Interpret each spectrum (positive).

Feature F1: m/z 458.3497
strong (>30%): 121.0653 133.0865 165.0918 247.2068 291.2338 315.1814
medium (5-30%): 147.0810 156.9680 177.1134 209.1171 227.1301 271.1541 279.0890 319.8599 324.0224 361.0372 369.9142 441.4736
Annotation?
Fragment formulas: 315.1814 C16H27O6+, 165.0918 C10H13O2+, 121.0653 C8H9O+. C25H48NO6+; most likely C25H44O6 as [M+NH4]+. No structure assigned. Likely class: Benzene and substituted derivatives. Estimated probability 0.99. Retention time: 7.5 min.
Ranked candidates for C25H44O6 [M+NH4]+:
CCCCCCC(C)(C)c1ccc(OCCOCCOCCOCCOCCO)cc1 43%
CCCCCCCCCc1ccc(OCCOCCOCCOCCOCCO)cc1 11%
CCCCCC(C)(CC)c1ccc(OCCOCCOCCOCCOCCO)cc1 4%
CCC(C)CCC(CC)c1ccc(OCCOCCOCCOCCOCCO)cc1 4%
none of these 38%

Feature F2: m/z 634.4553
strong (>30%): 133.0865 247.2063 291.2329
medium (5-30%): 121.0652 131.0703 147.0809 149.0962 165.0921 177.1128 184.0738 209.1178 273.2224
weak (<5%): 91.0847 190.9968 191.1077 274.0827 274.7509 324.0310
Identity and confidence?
Main product ions: 291.2329 C19H31O2+, 247.2063 C17H27O+, 177.1128 C8H17O4+, 133.0865 C6H13O3+. Nonoxynol-9, CCCCCCCCCc1ccc(OCCOCCOCCOCCOCCOCCOCCOCCOCCO)cc1 or a close isomer (C33H60O10, [M+NH4]+). Estimated probability 0.99. Retention time: 7.5 min.
Ranked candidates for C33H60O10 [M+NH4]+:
Nonoxynol-9, CCCCCCCCCc1ccc(OCCOCCOCCOCCOCCOCCOCCOCCOCCO)cc1 38%
CCC(C)CC(C)(CC)c1ccc(OCCOCCOCCOCCOCCOCCOCCOCCOCCO)cc1 6%
CCC(C)CCC(CC)c1ccc(OCCOCCOCCOCCOCCOCCOCCOCCOCCO)cc1 5%
CCCCCCC(C)(C)c1ccc(OCCOCCOCCOCCOCCOCCOCCOCCOCCO)cc1 4%
none of these 47%

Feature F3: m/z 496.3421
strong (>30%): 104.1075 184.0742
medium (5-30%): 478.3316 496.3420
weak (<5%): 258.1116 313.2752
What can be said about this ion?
Main product ions: 478.3316 C24H49NO6P+, 184.0742 C5H15NO4P+, 104.1075 C5H14NO+. Lipid: LPC 16:0 (C24H50NO7P, [M+H]+). Branching and the place of the chain on the backbone are not determined. Retention time: 7.6 min.

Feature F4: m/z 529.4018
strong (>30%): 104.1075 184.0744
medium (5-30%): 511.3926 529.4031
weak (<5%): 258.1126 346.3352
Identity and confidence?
Assigned ions: 511.3926 C32H51N2O3+, 104.1075 C5H14NO+. Formula only (level 4): ion C32H53N2O4+; adduct uncertain. Retention time: 8.3 min.

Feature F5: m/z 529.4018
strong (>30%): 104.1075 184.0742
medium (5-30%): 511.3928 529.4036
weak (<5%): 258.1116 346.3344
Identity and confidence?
Peaks explained: 511.3928 C32H51N2O3+, 104.1075 C5H14NO+. Formula only (level 4): ion C32H53N2O4+; adduct uncertain. Retention time: 8.6 min.

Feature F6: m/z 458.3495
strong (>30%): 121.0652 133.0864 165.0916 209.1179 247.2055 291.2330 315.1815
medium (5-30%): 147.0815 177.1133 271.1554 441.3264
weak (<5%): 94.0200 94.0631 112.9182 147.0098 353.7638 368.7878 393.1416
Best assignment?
Fragments: 315.1815 C16H27O6+, 209.1179 C12H17O3+, 165.0916 C10H13O2+, 121.0652 C8H9O+. C25H48NO6+; most likely C25H44O6 as [M+NH4]+. No structure assigned. Likely class: Benzene and substituted derivatives. Estimated probability 0.99. Retention time: 7.1 min.
Ranked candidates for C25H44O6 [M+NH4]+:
CCCCCCC(C)(C)c1ccc(OCCOCCOCCOCCOCCO)cc1 43%
CCCCCCCCCc1ccc(OCCOCCOCCOCCOCCO)cc1 11%
CCCCCC(C)(CC)c1ccc(OCCOCCOCCOCCOCCO)cc1 4%
CCC(C)CCC(CC)c1ccc(OCCOCCOCCOCCOCCO)cc1 4%
none of these 38%

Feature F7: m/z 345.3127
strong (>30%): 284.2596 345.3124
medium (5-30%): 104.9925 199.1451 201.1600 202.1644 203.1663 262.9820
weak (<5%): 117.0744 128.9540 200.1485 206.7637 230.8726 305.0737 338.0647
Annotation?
No confident match or formula. Retention time: 2.9 min.

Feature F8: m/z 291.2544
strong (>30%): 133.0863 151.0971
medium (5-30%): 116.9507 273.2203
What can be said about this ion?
C16H35O4+; most likely C16H34O4 as [M+H]+. No structure assigned. Likely class: Organooxygen compounds. Estimated probability 0.98. Retention time: 6.7 min.
Ranked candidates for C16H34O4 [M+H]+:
2-[2-(2-decoxyethoxy)ethoxy]ethanol, CCCCCCCCCCOCCOCCOCCO 34%
2-[2-(2-decan-2-yloxyethoxy)ethoxy]ethanol, CCCCCCCCC(C)OCCOCCOCCO 3%
none of these 63%

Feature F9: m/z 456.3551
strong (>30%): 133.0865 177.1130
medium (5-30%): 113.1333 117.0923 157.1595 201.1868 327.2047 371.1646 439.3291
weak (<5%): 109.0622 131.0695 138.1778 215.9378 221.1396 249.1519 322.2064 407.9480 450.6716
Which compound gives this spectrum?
Main product ions: 439.3291 C22H47O8+, 201.1868 C12H25O2+, 177.1130 C8H17O4+, 133.0865 C6H13O3+. C22H50NO8+; most likely C22H46O8 as [M+NH4]+. No structure assigned. Likely class: Organooxygen compounds. Estimated probability 0.97. Retention time: 4.8 min.
Ranked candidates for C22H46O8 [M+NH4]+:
CCCCCCCCOCCOCCOCCOCCOCCOCCOCCO 30%
CCCCC(CC)COCCOCCOCCOCCOCCOCCOCCO 4%
none of these 66%

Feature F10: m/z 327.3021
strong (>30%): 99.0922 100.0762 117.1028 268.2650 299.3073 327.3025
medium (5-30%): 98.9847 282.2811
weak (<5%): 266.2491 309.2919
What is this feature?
Fragments: 117.1028 C5H13N2O+, 100.0762 C5H10NO+, 99.0922 C5H11N2+. C19H39N2O2+; most likely C19H38N2O2 as [M+H]+. No structure assigned. Estimated probability 0.85. Retention time: 7.3 min.

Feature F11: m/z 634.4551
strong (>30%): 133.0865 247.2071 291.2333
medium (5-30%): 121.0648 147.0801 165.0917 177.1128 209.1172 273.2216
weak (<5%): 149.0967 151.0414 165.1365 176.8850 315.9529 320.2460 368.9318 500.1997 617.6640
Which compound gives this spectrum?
Nonoxynol-9, CCCCCCCCCc1ccc(OCCOCCOCCOCCOCCOCCOCCOCCOCCO)cc1 or a close isomer (C33H60O10, [M+NH4]+). Estimated probability 0.99. Retention time: 6.2 min.
Ranked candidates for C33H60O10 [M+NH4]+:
Nonoxynol-9, CCCCCCCCCc1ccc(OCCOCCOCCOCCOCCOCCOCCOCCOCCO)cc1 37%
CCC(C)CC(C)(CC)c1ccc(OCCOCCOCCOCCOCCOCCOCCOCCOCCO)cc1 6%
CCC(C)CCC(CC)c1ccc(OCCOCCOCCOCCOCCOCCOCCOCCOCCO)cc1 5%
CCCCCCC(C)(C)c1ccc(OCCOCCOCCOCCOCCOCCOCCOCCOCCO)cc1 4%
none of these 48%

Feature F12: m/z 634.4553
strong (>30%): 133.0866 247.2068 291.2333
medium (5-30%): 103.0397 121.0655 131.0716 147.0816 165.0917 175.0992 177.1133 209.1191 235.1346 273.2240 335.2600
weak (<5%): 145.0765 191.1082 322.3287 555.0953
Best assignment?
Main product ions: 291.2333 C19H31O2+, 133.0866 C6H13O3+. Nonoxynol-9, CCCCCCCCCc1ccc(OCCOCCOCCOCCOCCOCCOCCOCCOCCO)cc1 or a close isomer (C33H60O10, [M+NH4]+). Estimated probability 0.99. Retention time: 6.4 min.
Ranked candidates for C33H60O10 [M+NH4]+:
Nonoxynol-9, CCCCCCCCCc1ccc(OCCOCCOCCOCCOCCOCCOCCOCCOCCO)cc1 37%
CCC(C)CC(C)(CC)c1ccc(OCCOCCOCCOCCOCCOCCOCCOCCOCCO)cc1 6%
CCC(C)CCC(CC)c1ccc(OCCOCCOCCOCCOCCOCCOCCOCCOCCO)cc1 5%
CCCCCCC(C)(C)c1ccc(OCCOCCOCCOCCOCCOCCOCCOCCOCCO)cc1 4%
none of these 48%

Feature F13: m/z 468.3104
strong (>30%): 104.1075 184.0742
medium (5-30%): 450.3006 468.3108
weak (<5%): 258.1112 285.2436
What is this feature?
Fragments: 450.3006 C22H45NO6P+, 184.0742 C5H15NO4P+, 104.1075 C5H14NO+. Lipid: LPC 14:0 (C22H46NO7P, [M+H]+). The spectrum gives chain length, not branching or attachment site. Retention time: 6.4 min.

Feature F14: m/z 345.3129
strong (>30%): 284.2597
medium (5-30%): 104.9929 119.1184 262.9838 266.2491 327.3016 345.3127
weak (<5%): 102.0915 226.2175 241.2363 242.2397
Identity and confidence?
Peaks explained: 327.3016 C19H39N2O2+, 284.2597 C17H34NO2+, 266.2491 C17H32NO+, 226.2175 C14H28NO+, 119.1184 C5H15N2O+. Best ion formula, uncertain: C19H41N2O3+. Estimated probability 0.54. Retention time: 4.7 min.
Ranked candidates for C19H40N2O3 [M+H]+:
C[N+](C)([O-])CCCNC(=O)CCCCCCCCCCCCCO (in silico) 13%
none of these 87%

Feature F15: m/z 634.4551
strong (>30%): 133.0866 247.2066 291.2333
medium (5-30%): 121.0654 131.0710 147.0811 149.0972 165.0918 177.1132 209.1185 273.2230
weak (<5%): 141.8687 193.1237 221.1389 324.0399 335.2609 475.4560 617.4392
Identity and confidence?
Nonoxynol-9, CCCCCCCCCc1ccc(OCCOCCOCCOCCOCCOCCOCCOCCOCCO)cc1 or a close isomer (C33H60O10, [M+NH4]+). Estimated probability 0.99. Retention time: 7.3 min.
Ranked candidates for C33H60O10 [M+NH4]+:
Nonoxynol-9, CCCCCCCCCc1ccc(OCCOCCOCCOCCOCCOCCOCCOCCOCCO)cc1 38%
CCC(C)CC(C)(CC)c1ccc(OCCOCCOCCOCCOCCOCCOCCOCCOCCO)cc1 6%
CCC(C)CCC(CC)c1ccc(OCCOCCOCCOCCOCCOCCOCCOCCOCCO)cc1 5%
CCCCCCC(C)(C)c1ccc(OCCOCCOCCOCCOCCOCCOCCOCCOCCO)cc1 4%
none of these 47%

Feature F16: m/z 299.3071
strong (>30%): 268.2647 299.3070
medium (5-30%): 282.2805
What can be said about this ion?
Main product ions: 282.2805 C18H36NO+, 268.2647 C17H34NO+. C18H39N2O+; most likely C18H38N2O as [M+H]+. No structure assigned. Estimated probability 1.00. Retention time: 7.4 min.
Ranked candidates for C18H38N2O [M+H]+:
N-[3-(methylamino)propyl]tetradecanamide, CCCCCCCCCCCCCC(=O)NCCCNC 44%
none of these 56%

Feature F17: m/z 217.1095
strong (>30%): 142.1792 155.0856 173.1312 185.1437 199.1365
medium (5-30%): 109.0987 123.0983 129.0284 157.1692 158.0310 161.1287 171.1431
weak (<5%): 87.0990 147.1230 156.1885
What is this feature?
Not annotated. Retention time: 3.2 min.

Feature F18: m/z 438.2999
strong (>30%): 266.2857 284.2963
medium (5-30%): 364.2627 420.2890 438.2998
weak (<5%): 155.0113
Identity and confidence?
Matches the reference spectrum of LPE O-16:1: C21H44NO6P, ion [M+H]+. Retention time: 8.7 min.

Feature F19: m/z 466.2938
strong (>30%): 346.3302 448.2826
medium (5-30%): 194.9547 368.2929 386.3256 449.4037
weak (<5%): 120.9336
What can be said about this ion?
Unassigned. Retention time: 8.2 min.

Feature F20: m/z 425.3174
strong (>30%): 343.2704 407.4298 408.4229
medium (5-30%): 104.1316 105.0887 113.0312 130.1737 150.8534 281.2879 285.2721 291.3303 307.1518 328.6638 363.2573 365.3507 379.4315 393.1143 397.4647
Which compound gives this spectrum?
Unassigned. Retention time: 6.5 min.

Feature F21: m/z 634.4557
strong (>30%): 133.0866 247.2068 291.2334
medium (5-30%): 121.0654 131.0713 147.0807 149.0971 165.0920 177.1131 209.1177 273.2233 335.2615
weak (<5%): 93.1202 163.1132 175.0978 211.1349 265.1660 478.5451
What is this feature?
Assigned ions: 291.2334 C19H31O2+, 133.0866 C6H13O3+. Nonoxynol-9, CCCCCCCCCc1ccc(OCCOCCOCCOCCOCCOCCOCCOCCOCCO)cc1 or a close isomer (C33H60O10, [M+NH4]+). Estimated probability 1.00. Retention time: 7.1 min.
Ranked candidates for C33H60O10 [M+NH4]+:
Nonoxynol-9, CCCCCCCCCc1ccc(OCCOCCOCCOCCOCCOCCOCCOCCOCCO)cc1 38%
CCC(C)CC(C)(CC)c1ccc(OCCOCCOCCOCCOCCOCCOCCOCCOCCO)cc1 6%
CCC(C)CCC(CC)c1ccc(OCCOCCOCCOCCOCCOCCOCCOCCOCCO)cc1 5%
CCCCCCC(C)(C)c1ccc(OCCOCCOCCOCCOCCOCCOCCOCCOCCO)cc1 4%
none of these 47%

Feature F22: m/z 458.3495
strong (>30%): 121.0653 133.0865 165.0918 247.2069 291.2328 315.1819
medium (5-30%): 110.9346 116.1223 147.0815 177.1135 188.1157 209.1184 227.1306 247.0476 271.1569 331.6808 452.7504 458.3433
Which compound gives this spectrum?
Fragment formulas: 315.1819 C16H27O6+, 165.0918 C10H13O2+. C25H48NO6+; most likely C25H44O6 as [M+NH4]+. No structure assigned. Estimated probability 1.00. Retention time: 6.9 min.
Ranked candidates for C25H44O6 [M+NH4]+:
CCCCCCC(C)(C)c1ccc(OCCOCCOCCOCCOCCO)cc1 43%
CCCCCCCCCc1ccc(OCCOCCOCCOCCOCCO)cc1 11%
CCCCCC(C)(CC)c1ccc(OCCOCCOCCOCCOCCO)cc1 4%
CCC(C)CCC(CC)c1ccc(OCCOCCOCCOCCOCCO)cc1 4%
none of these 38%

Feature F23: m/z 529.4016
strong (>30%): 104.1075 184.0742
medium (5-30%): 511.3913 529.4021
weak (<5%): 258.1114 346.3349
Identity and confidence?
Precursor ion composition C32H53N2O4+; no structure assigned. Retention time: 7.8 min.

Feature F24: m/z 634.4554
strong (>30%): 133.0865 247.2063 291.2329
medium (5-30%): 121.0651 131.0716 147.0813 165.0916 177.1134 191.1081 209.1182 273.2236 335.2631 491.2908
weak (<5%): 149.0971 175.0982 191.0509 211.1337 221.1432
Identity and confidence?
Fragment formulas: 291.2329 C19H31O2+, 247.2063 C17H27O+, 177.1134 C8H17O4+, 133.0865 C6H13O3+. Nonoxynol-9, CCCCCCCCCc1ccc(OCCOCCOCCOCCOCCOCCOCCOCCOCCO)cc1 or a close isomer (C33H60O10, [M+NH4]+). Likely class: Phenol ethers. Estimated probability 1.00. Retention time: 6.6 min.
Ranked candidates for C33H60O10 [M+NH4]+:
Nonoxynol-9, CCCCCCCCCc1ccc(OCCOCCOCCOCCOCCOCCOCCOCCOCCO)cc1 38%
CCC(C)CC(C)(CC)c1ccc(OCCOCCOCCOCCOCCOCCOCCOCCOCCO)cc1 6%
CCC(C)CCC(CC)c1ccc(OCCOCCOCCOCCOCCOCCOCCOCCOCCO)cc1 5%
CCCCCCC(C)(C)c1ccc(OCCOCCOCCOCCOCCOCCOCCOCCOCCO)cc1 4%
none of these 47%

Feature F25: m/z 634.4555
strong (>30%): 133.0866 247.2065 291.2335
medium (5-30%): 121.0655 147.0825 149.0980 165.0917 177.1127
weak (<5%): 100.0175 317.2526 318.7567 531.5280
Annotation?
Main product ions: 291.2335 C19H31O2+, 247.2065 C17H27O+, 165.0917 C10H13O2+, 133.0866 C6H13O3+. Nonoxynol-9, CCCCCCCCCc1ccc(OCCOCCOCCOCCOCCOCCOCCOCCOCCO)cc1 or a close isomer (C33H60O10, [M+NH4]+). Likely class: Phenol ethers. Estimated probability 0.99. Retention time: 5.9 min.
Ranked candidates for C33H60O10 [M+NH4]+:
Nonoxynol-9, CCCCCCCCCc1ccc(OCCOCCOCCOCCOCCOCCOCCOCCOCCO)cc1 37%
CCC(C)CC(C)(CC)c1ccc(OCCOCCOCCOCCOCCOCCOCCOCCOCCO)cc1 6%
CCC(C)CCC(CC)c1ccc(OCCOCCOCCOCCOCCOCCOCCOCCOCCO)cc1 5%
CCCCCCC(C)(C)c1ccc(OCCOCCOCCOCCOCCOCCOCCOCCOCCO)cc1 4%
none of these 48%

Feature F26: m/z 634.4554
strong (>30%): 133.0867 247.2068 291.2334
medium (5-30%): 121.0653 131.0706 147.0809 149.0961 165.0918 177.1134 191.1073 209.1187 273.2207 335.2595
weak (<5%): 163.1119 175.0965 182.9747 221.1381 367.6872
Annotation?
Fragments: 291.2334 C19H31O2+, 247.2068 C17H27O+, 133.0867 C6H13O3+. Nonoxynol-9, CCCCCCCCCc1ccc(OCCOCCOCCOCCOCCOCCOCCOCCOCCO)cc1 or a close isomer (C33H60O10, [M+NH4]+). Likely class: Phenol ethers. Estimated probability 1.00. Retention time: 6.9 min.
Ranked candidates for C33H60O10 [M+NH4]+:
Nonoxynol-9, CCCCCCCCCc1ccc(OCCOCCOCCOCCOCCOCCOCCOCCOCCO)cc1 38%
CCC(C)CC(C)(CC)c1ccc(OCCOCCOCCOCCOCCOCCOCCOCCOCCO)cc1 6%
CCC(C)CCC(CC)c1ccc(OCCOCCOCCOCCOCCOCCOCCOCCOCCO)cc1 5%
CCCCCCC(C)(C)c1ccc(OCCOCCOCCOCCOCCOCCOCCOCCOCCO)cc1 4%
none of these 47%

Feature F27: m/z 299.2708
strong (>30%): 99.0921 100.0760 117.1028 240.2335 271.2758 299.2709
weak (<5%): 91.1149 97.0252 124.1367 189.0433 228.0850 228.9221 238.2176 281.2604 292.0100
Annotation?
Fragments: 271.2758 C16H35N2O+, 240.2335 C15H30NO+, 100.0760 C5H10NO+, 99.0921 C5H11N2+. C17H35N2O2+; most likely C17H34N2O2 as [M+H]+. No structure assigned. Estimated probability 0.94. Retention time: 5.8 min.
Ranked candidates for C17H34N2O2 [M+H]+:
CCCCCCCCCCCC(=O)NCCCN(C)C=O (in silico) 8%
CCCCCCCCCCCC(=O)NCCCCNC=O (in silico) 3%
none of these 89%

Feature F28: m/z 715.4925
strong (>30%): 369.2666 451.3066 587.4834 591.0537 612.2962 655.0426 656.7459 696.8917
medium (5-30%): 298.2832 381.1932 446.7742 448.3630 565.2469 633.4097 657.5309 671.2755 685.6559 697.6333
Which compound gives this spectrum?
Unknown. Retention time: 8.3 min.

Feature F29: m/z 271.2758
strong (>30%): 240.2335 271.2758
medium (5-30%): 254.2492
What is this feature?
Peaks explained: 254.2492 C16H32NO+, 240.2335 C15H30NO+. C16H35N2O+; most likely C16H34N2O as [M+H]+. No structure assigned. Estimated probability 0.99. Retention time: 5.9 min.
Ranked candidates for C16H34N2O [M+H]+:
N-[3-(methylamino)propyl]dodecanamide, CCCCCCCCCCCC(=O)NCCCNC 8%
N-(3-aminopropyl)-N-methyldodecanamide, CCCCCCCCCCCC(=O)N(C)CCCN 6%
none of these 86%

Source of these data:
Source: Homo sapiens
Mass spectrometer: LTQ Orbitrap Velos
Preparation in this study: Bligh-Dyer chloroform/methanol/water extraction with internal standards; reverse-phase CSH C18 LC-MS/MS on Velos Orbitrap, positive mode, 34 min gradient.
Time: 48 h
Treatment: viral protein NSP12 plasmid
Material: cells
Strain: HEK293T
Project: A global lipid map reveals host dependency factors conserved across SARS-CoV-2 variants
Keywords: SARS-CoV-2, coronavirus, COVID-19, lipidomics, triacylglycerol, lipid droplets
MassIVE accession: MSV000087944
